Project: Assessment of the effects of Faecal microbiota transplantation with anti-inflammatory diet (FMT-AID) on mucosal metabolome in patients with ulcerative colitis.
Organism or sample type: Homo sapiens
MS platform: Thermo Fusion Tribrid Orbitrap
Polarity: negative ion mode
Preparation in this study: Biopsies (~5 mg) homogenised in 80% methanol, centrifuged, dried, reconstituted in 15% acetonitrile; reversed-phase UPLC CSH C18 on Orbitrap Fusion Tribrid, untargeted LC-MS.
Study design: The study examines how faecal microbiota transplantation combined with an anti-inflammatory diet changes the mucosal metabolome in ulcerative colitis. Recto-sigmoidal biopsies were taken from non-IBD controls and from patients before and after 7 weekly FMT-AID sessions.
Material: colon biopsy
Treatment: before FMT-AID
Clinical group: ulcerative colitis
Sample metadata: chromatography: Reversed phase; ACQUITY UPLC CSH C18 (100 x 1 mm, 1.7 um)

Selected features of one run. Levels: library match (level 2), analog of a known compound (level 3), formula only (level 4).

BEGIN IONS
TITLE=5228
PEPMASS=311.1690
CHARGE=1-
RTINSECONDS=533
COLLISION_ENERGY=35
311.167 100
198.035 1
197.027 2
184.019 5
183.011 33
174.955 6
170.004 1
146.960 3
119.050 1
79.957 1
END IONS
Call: Ion formula C17H27O3S-; adduct and structure open.
Annotated peaks: 183.011 C8H7O3S-; 184.019 C8H8O3S-•; 197.027 C9H9O3S-; 311.167 C17H27O3S- (precursor)

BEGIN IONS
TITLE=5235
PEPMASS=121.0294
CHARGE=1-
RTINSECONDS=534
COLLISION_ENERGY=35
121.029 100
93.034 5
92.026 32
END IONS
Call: Likely formula C7H6O2 ([M-H]-, ion C7H5O2-). Class: Organooxygen compounds.
Annotated peaks: 92.026 C6H4O-•; 93.034 C6H5O-; 121.029 C7H5O2- (precursor)
Chance of each structure for C7H6O2 [M-H]-: 4-hydroxybenzaldehyde, O=Cc1ccc(O)cc1 49%; 3-Hydroxybenzaldehyde, O=Cc1cccc(O)c1 15%; 5-(hydroxymethylidene)cyclopenta-1,3-diene-1-carbaldehyde, O=CC1=CC=CC1=CO 3%; not listed 33%

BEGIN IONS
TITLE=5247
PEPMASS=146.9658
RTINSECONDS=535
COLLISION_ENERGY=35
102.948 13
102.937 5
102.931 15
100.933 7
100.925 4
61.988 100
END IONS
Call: No confident match or formula.

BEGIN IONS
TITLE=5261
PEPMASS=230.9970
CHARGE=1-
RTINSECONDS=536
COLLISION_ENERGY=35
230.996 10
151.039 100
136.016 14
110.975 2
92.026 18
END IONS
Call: Likely formula C8H8O6S ([M-H]-, ion C8H7O6S-).
Annotated peaks: 92.026 C6H4O-•; 136.016 C7H4O3-•; 151.039 C8H7O3-; 230.996 C8H7O6S- (precursor)
Chance of each structure for C8H8O6S [M-H]-: methyl-4-hydroxybenzoate O-sulfate, COC(=O)c1ccc(OS(=O)(=O)O)cc1 49%; Vanillin-4-sulfate, COc1cc(C=O)ccc1OS(=O)(=O)O 4%; COC(=O)c1cccc(OS(=O)(=O)O)c1 (in silico) 3%; not listed 44%

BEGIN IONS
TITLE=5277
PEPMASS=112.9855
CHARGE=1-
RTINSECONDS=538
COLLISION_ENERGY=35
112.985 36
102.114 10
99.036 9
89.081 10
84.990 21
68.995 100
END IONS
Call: Likely formula C2HF3O2 ([M-H]-, ion C2F3O2-).
Annotated peaks: 68.995 CF3-; 84.990 CF3O-; 112.985 C2F3O2- (precursor)
Chance of each structure for C2HF3O2 [M-H]-: Trifluoroacetic acid, O=C(O)C(F)(F)F 41%; 2,2-difluoro-2-hydroxyacetyl fluoride, O=C(F)C(O)(F)F 21%; not listed 38%

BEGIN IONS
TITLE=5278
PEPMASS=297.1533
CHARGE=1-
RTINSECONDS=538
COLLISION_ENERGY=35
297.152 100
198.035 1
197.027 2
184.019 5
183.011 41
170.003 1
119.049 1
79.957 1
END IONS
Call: Likely formula C16H26O3S ([M-H]-, ion C16H25O3S-). Class: Benzene and substituted derivatives.
Annotated peaks: 183.011 C8H7O3S-; 184.019 C8H8O3S-•; 197.027 C9H9O3S-; 297.152 C16H25O3S- (precursor)
Chance of each structure for C16H26O3S [M-H]-: 4-decan-3-ylbenzenesulfonic acid, CCCCCCCC(CC)c1ccc(S(=O)(=O)O)cc1 19%; 4-decan-2-ylbenzenesulfonic acid, CCCCCCCCC(C)c1ccc(S(=O)(=O)O)cc1 7%; 4-decylbenzenesulfonic acid, CCCCCCCCCCc1ccc(S(=O)(=O)O)cc1 5%; 4-decan-5-ylbenzenesulfonic acid, CCCCCC(CCCC)c1ccc(S(=O)(=O)O)cc1 4%; C10-LAS, CCCCCCC(CCC)c1ccc(S(=O)(=O)O)cc1 4%; not listed 61%

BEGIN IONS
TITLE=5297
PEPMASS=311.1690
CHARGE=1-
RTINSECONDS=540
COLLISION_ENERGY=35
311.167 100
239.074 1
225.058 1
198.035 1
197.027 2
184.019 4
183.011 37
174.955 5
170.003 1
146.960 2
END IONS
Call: Ion formula C17H27O3S-; adduct and structure open. Class: Benzene and substituted derivatives.
Annotated peaks: 183.011 C8H7O3S-; 184.019 C8H8O3S-•; 197.027 C9H9O3S-; 311.167 C17H27O3S- (precursor)

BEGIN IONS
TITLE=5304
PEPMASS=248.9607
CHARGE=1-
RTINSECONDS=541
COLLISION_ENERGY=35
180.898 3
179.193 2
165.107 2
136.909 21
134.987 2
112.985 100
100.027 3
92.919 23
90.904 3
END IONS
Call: Unknown.

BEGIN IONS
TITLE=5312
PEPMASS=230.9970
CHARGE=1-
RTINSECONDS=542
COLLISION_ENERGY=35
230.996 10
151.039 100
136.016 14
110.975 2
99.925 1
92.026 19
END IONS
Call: Likely formula C8H8O6S ([M-H]-, ion C8H7O6S-).
Annotated peaks: 92.026 C6H4O-•; 136.016 C7H4O3-•; 151.039 C8H7O3-; 230.996 C8H7O6S- (precursor)
Chance of each structure for C8H8O6S [M-H]-: methyl-4-hydroxybenzoate O-sulfate, COC(=O)c1ccc(OS(=O)(=O)O)cc1 49%; Vanillin-4-sulfate, COc1cc(C=O)ccc1OS(=O)(=O)O 4%; COC(=O)c1cccc(OS(=O)(=O)O)c1 (in silico) 3%; not listed 44%

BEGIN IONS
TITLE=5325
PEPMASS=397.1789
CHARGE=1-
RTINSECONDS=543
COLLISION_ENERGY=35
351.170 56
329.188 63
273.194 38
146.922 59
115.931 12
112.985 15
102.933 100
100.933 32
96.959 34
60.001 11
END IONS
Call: Unassigned.

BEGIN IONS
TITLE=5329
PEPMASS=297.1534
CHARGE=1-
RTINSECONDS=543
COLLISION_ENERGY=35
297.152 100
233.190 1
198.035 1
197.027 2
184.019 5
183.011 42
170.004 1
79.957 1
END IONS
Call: Likely formula C16H26O3S ([M-H]-, ion C16H25O3S-).
Annotated peaks: 183.011 C8H7O3S-; 184.019 C8H8O3S-•; 197.027 C9H9O3S-; 297.152 C16H25O3S- (precursor)
Chance of each structure for C16H26O3S [M-H]-: 4-decan-3-ylbenzenesulfonic acid, CCCCCCCC(CC)c1ccc(S(=O)(=O)O)cc1 19%; 4-decan-2-ylbenzenesulfonic acid, CCCCCCCCC(C)c1ccc(S(=O)(=O)O)cc1 7%; 4-decylbenzenesulfonic acid, CCCCCCCCCCc1ccc(S(=O)(=O)O)cc1 5%; 4-decan-5-ylbenzenesulfonic acid, CCCCCC(CCCC)c1ccc(S(=O)(=O)O)cc1 4%; C10-LAS, CCCCCCC(CCC)c1ccc(S(=O)(=O)O)cc1 4%; not listed 61%

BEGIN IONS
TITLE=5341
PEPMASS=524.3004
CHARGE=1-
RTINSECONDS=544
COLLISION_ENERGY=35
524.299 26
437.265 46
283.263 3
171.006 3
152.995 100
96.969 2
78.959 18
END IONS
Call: C24H48NO9P, seen as [M-H]-: LPS 18:0.
Annotated peaks: 78.959 O3P-; 152.995 C3H6O5P-; 171.006 C3H8O6P-; 283.263 C18H35O2-; 437.265 C21H42O7P-; 524.299 C24H47NO9P- (precursor)

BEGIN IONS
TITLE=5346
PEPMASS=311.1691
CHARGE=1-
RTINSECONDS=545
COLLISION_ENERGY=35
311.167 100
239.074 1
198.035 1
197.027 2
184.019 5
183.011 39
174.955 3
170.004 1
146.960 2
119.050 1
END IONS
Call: Ion formula C17H27O3S-; adduct and structure open.
Annotated peaks: 183.011 C8H7O3S-; 184.019 C8H8O3S-•; 197.027 C9H9O3S-; 311.167 C17H27O3S- (precursor)

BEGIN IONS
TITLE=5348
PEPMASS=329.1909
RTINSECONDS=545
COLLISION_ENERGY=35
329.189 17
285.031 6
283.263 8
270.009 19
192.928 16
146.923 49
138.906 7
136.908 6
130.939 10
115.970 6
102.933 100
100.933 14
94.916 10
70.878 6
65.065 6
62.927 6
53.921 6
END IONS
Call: Not annotated.

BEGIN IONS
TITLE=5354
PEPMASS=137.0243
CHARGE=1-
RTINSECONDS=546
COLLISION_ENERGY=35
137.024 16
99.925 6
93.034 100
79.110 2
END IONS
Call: Likely formula C7H6O3 ([M-H]-, ion C7H5O3-).
Annotated peaks: 93.034 C6H5O-; 137.024 C7H5O3- (precursor)
Chance of each structure for C7H6O3 [M-H]-: Salicylic acid, O=C(O)c1ccccc1O 34%; 4-Hydroxybenzoic acid, O=C(O)c1ccc(O)cc1 4%; 3-hydroxybenzoic acid, O=C(O)c1cccc(O)c1 4%; not listed 58%

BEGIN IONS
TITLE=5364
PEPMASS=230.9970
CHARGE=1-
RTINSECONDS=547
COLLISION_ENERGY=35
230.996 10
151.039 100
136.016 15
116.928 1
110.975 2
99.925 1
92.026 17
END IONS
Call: Likely formula C8H8O6S ([M-H]-, ion C8H7O6S-).
Annotated peaks: 92.026 C6H4O-•; 136.016 C7H4O3-•; 151.039 C8H7O3-; 230.996 C8H7O6S- (precursor)
Chance of each structure for C8H8O6S [M-H]-: methyl-4-hydroxybenzoate O-sulfate, COC(=O)c1ccc(OS(=O)(=O)O)cc1 49%; Vanillin-4-sulfate, COc1cc(C=O)ccc1OS(=O)(=O)O 4%; COC(=O)c1cccc(OS(=O)(=O)O)c1 (in silico) 3%; not listed 44%

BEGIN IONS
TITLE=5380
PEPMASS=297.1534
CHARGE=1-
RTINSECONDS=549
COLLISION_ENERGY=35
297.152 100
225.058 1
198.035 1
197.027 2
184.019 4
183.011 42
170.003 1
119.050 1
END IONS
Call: Likely formula C16H26O3S ([M-H]-, ion C16H25O3S-).
Annotated peaks: 183.011 C8H7O3S-; 184.019 C8H8O3S-•; 197.027 C9H9O3S-; 297.152 C16H25O3S- (precursor)
Chance of each structure for C16H26O3S [M-H]-: 4-decan-3-ylbenzenesulfonic acid, CCCCCCCC(CC)c1ccc(S(=O)(=O)O)cc1 19%; 4-decan-2-ylbenzenesulfonic acid, CCCCCCCCC(C)c1ccc(S(=O)(=O)O)cc1 7%; 4-decylbenzenesulfonic acid, CCCCCCCCCCc1ccc(S(=O)(=O)O)cc1 5%; 4-decan-5-ylbenzenesulfonic acid, CCCCCC(CCCC)c1ccc(S(=O)(=O)O)cc1 4%; C10-LAS, CCCCCCC(CCC)c1ccc(S(=O)(=O)O)cc1 4%; not listed 61%

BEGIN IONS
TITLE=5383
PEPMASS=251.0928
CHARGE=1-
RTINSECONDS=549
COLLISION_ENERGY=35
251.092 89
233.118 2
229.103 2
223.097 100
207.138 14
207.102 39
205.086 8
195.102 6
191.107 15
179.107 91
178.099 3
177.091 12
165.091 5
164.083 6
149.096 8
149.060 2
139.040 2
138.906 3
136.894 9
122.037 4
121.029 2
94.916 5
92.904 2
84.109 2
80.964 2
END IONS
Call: Ion formula C13H15O5-; adduct and structure open.
Annotated peaks: 149.096 C10H13O-; 165.091 C10H13O2-; 177.091 C11H13O2-; 179.107 C11H15O2-; 195.102 C11H15O3-; 205.086 C12H13O3-; 207.102 C12H15O3-; 223.097 C12H15O4-; 251.092 C13H15O5- (precursor)
